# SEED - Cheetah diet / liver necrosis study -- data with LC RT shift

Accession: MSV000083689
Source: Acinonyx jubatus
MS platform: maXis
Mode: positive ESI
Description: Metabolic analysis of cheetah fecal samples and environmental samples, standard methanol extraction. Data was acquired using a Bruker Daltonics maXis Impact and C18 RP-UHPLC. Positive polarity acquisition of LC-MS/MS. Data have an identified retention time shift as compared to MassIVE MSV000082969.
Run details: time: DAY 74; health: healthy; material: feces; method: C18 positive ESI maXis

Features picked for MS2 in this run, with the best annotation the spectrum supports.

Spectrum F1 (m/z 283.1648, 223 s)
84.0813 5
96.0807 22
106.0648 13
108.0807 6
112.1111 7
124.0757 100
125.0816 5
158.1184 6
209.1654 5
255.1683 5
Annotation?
Ion formula C14H23N2O4+; adduct and structure open. Class: Carboxylic acids and derivatives. Confidence 0.98.
Annotated peaks: 209.1654 C12H21N2O+; 124.0757 C7H10NO+; 112.1111 C7H14N+; 108.0807 C7H10N+; 106.0648 C7H8N+; 96.0807 C6H10N+; 84.0813 C5H10N+

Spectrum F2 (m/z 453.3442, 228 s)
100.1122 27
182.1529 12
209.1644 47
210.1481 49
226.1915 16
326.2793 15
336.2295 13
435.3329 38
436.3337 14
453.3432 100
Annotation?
Ion formula C24H45N4O4+; adduct and structure open. Class: Lactams. Confidence 1.00.
Annotated peaks: 453.3432 C24H45N4O4+ (precursor); 435.3329 C24H43N4O3+; 326.2793 C18H36N3O2+; 226.1915 C12H24N3O+; 210.1481 C12H20NO2+; 209.1644 C12H21N2O+; 182.1529 C11H20NO+; 100.1122 C6H14N+

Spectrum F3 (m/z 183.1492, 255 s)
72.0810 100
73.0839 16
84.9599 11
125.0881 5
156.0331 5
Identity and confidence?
Likely formula C10H18N2O ([M+H]+, ion C10H19N2O+). Confidence 0.90.
Annotated peaks: 72.0810 C4H10N+

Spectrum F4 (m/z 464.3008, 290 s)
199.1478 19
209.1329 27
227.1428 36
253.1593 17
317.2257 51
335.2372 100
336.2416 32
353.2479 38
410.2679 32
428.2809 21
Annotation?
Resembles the [M+H]+ spectrum of glycocholic acid (CC(CCC(=O)NCC(=O)O)C1CCC2C3C(O)CC4CC(O)CCC4(C)C3CC(O)C12C, m/z 466.3163); the precursor differs by -H2. So [M+H]+ of C26H41NO6. The formula is firmer than the structure.
Annotated peaks: 428.2809 C26H38NO4+; 410.2679 C26H36NO3+; 353.2479 C24H33O2+; 335.2372 C24H31O+; 317.2257 C24H29+; 253.1593 C18H21O+; 227.1428 C16H19O+; 209.1329 C16H17+; 199.1478 C15H19+

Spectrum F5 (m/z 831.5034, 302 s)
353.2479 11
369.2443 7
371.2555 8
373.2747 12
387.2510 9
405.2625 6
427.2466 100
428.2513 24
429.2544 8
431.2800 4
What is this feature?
Ion formula C48H72NaO10+; adduct and structure open. Class: Steroids and steroid derivatives. Confidence 0.91.
Annotated peaks: 405.2625 C24H37O5+; 373.2747 C24H37O3+; 371.2555 C22H36NaO3+; 353.2479 C24H33O2+
